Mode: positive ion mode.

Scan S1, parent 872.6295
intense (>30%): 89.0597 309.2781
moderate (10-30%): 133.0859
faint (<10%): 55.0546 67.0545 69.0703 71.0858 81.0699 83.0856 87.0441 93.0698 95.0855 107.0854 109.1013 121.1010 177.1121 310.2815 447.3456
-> Main product ions: 309.2781 C20H37O2+, 177.1121 C8H17O4+, 95.0855 C7H11+, 89.0597 C4H9O2+, 87.0441 C4H7O2+, 81.0699 C6H9+. Ion C44H90NO15+, likely [M+NH4]+ of C44H86O15; structure open. Eluted at 7.9 min.
Ranked candidates for C44H86O15 [M+NH4]+: CCCCCCCCC=CCCCCCCCC(=O)OCCOCCOCCOCCOCCOCCOCCOCCOCCOCCOCCOCCOCCO (in silico), p=0.20 | other, p=0.80

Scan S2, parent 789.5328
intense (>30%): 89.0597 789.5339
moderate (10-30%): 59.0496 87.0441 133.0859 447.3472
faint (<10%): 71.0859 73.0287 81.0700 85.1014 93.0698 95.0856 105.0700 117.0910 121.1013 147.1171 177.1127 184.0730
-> Ion C40H78NaO13+, likely [M+Na]+ of C40H78O13; structure open. Another ion of the same compound would help confirm this. Eluted at 8.0 min.

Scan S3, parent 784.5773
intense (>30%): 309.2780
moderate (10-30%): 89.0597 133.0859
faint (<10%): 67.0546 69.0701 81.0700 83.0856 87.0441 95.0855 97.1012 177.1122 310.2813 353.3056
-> Peaks explained: 309.2780 C20H37O2+, 89.0597 C4H9O2+, 87.0441 C4H7O2+. Ion C40H82NO13+, likely [M+NH4]+ of C40H78O13; structure open. Eluted at 8.0 min.
Ranked candidates for C40H78O13 [M+NH4]+: CCCCCCCCC=CCCCCCCCC(=O)OCCOCCOCCOCCOCCOCCOCCOCCOCCOCCOCCO (in silico), p=0.20 | other, p=0.80

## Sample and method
Species: Homo sapiens
Instrument: Q Exactive
Study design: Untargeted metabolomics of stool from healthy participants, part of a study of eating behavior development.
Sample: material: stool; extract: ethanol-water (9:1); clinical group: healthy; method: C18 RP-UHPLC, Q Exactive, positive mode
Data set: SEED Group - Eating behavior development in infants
